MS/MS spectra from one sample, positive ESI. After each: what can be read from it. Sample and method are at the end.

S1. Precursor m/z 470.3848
95.0903 | 3
173.1179 | 19 "C9H17O3+"
237.1061 | 5
263.2293 | 4
337.2788 | 21 "C24H35N+•"
435.3470 | 100 "C27H47O4+ (loss of H2O + NH3)"
453.3253 | 3
Annotation: The ion is C27H52NO5+. It comes off at 253 s.

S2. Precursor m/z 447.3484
139.0391 | 12 "C7H7O3+"
153.0544 | 4 "C8H9O3+"
167.0694 | 2
181.0490 | 16 "C9H9O4+"
181.0841 | 2
293.1754 | 1 "C17H25O4+ (loss of C11H22)"
307.1922 | 2 "C18H27O4+ (loss of C10H20)"
321.2070 | 1 "C19H29O4+ (loss of C9H18)"
335.2205 | 1 "C20H31O4+ (loss of C8H16)"
343.0150 | 2
387.3264 | 3 "C26H43O2+ (loss of C2H4O2)"
401.3419 | 8 "C27H45O2+ (loss of CH2O2)"
405.3372 | 2 "C26H45O3+ (loss of C2H2O)"
419.3516 | 10 "C27H47O3+ (loss of CO)"
429.3359 | 3 "C28H45O3+ (loss of H2O)"
429.3717 | 3
431.0877 | 2
447.3476 | 100 "C28H47O4+ precursor"
Annotation: Ion formula probably C28H47O4+. It comes off at 277 s.

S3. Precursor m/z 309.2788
67.0562 | 8
69.0725 | 12
81.0715 | 13
83.0883 | 8
95.0863 | 12 "C7H11+"
109.1026 | 9
119.0858 | 8 "C9H11+ (loss of C11H26O2)"
121.1027 | 8
123.1166 | 8 "C9H15+ (loss of C11H22O2)"
133.1013 | 13 "C10H13+ (loss of C10H24O2)"
135.1163 | 9 "C10H15+ (loss of C10H22O2)"
147.1176 | 7 "C11H15+ (loss of C9H22O2)"
149.1323 | 9 "C11H17+ (loss of C9H20O2)"
161.1325 | 10 "C12H17+ (loss of C8H20O2)"
175.1474 | 9
245.2272 | 55 "C18H29+ (loss of C2H8O2)"
263.2370 | 73 "C18H31O+ (loss of C2H6O)"
309.2791 | 100 "C20H37O2+ precursor"
Annotation: Likely formula C20H36O2 ([M+H]+, ion C20H37O2+). Likely class: Fatty Acyls. It comes off at 271 s.

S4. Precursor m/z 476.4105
81.0715 | 5
89.0610 | 4
95.0896 | 5
109.1008 | 15 "C8H13+"
123.1168 | 96 "C9H15+"
135.0800 | 4 "C9H11O+"
151.1123 | 16 "C10H15O+"
153.1264 | 11
169.1215 | 27
257.2242 | 5
271.2408 | 12 "C20H31+"
275.2427 | 11
289.2519 | 18 "C20H33O+ (loss of C10H21NO2)"
291.2719 | 5
307.2623 | 10 "C20H35O2+ (loss of C10H19NO)"
441.3712 | 9 "C30H49O2+ (loss of H2O + NH3)"
459.3804 | 25
476.4112 | 100 "C30H54NO3+ precursor"
Annotation: The ion is C30H54NO3+. It comes off at 176 s.

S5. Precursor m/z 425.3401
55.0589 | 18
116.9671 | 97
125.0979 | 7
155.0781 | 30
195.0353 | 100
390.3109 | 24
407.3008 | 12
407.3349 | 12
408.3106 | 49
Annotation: Unknown. It comes off at 168 s.

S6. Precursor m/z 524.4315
104.1077 | 2
136.0762 | 4 "C8H10NO+"
184.0735 | 9 "C9H12O4+•"
402.3766 | 4
428.3543 | 5 "C28H46NO2+ (loss of C3H12O3)"
446.3623 | 12 "C28H48NO3+ (loss of C3H10O2)"
464.3740 | 41 "C28H50NO4+ (loss of C3H8O)"
488.4105 | 6 "C31H54NO3+ (loss of 2 H2O)"
506.3618 | 3
506.4201 | 85 "C31H56NO4+ (loss of H2O)"
524.4305 | 100 "C31H58NO5+ precursor"
Annotation: Ion formula probably C31H58NO5+. It comes off at 219 s.

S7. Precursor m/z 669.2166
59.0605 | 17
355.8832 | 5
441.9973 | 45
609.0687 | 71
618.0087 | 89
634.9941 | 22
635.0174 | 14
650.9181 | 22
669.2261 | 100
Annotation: No annotation. It comes off at 248 s.

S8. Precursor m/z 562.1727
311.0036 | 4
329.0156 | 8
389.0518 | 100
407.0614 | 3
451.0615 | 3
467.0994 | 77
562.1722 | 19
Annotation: Unknown. It comes off at 277 s.

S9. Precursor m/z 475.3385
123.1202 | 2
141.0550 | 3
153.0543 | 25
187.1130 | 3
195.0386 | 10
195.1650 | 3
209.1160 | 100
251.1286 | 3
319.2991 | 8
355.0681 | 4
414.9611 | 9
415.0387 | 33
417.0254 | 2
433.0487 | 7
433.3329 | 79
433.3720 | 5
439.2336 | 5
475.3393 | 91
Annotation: No confident match or formula. It comes off at 207 s.

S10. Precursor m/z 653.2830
329.0965 | 4
352.9991 | 3
355.0703 | 2
409.0641 | 2
459.2617 | 1
460.9483 | 1
479.0347 | 1
480.0031 | 2
485.0963 | 3 "C24H16F3N2O6+ (loss of C12H24)"
541.1605 | 14 "C28H24F3N2O6+ (loss of C8H16)"
542.0286 | 2
549.0281 | 2
558.0450 | 2
593.0991 | 2
593.1803 | 1
597.2222 | 28 "C32H32F3N2O6+ (loss of C4H8)"
637.0947 | 1
653.2862 | 100 "C36H40F3N2O6+ precursor"
Annotation: Best formula C36H39F3N2O6 as [M+H]+; not identified further. It comes off at 220 s.

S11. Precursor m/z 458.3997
121.1011 | 17 "C9H13+"
133.1010 | 10 "C10H13+"
135.1167 | 28 "C10H15+"
145.1020 | 9 "C11H13+"
147.1168 | 12 "C11H15+"
149.1328 | 15 "C11H17+"
153.1278 | 11 "C10H17O+"
159.1171 | 10 "C12H15+"
161.1323 | 10 "C12H17+"
163.1479 | 11 "C12H19+"
175.1485 | 14 "C13H19+"
187.1483 | 9 "C14H19+"
189.1632 | 11 "C14H21+"
191.1794 | 23 "C14H23+"
231.2098 | 11 "C17H27+"
423.3622 | 100 "C30H47O+ (loss of H2O + NH3)"
441.3702 | 34
458.3996 | 33 "C30H52NO2+ precursor"
Annotation: Likely formula C30H48O2 ([M+NH4]+, ion C30H52NO2+). It comes off at 252 s.

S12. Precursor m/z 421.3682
57.0713 | 8
99.0441 | 12 "C5H7O2+"
135.1206 | 6
155.0672 | 8
217.1587 | 9 "C15H21O+"
239.0840 | 8
251.0831 | 36
257.0030 | 7
305.3273 | 8
308.1513 | 8
309.1587 | 18
323.3338 | 26
350.1913 | 10
351.2077 | 9
361.3535 | 10
379.3582 | 100 "C25H47O2+ (loss of C2H2O)"
403.3551 | 8
403.3719 | 7
Annotation: The ion is C27H49O3+. It comes off at 276 s.
Structure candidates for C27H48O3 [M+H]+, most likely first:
- Cholestane-3,5,6-triol, CC(C)CCCC(C)C1CCC2C3CC(O)C4(O)CC(O)CCC4(C)C3CCC12C 34%
- not listed 66%

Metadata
Organism listed for the study: Homo sapiens/Rattus norvegicus
Method: QTOF positive mode
Project: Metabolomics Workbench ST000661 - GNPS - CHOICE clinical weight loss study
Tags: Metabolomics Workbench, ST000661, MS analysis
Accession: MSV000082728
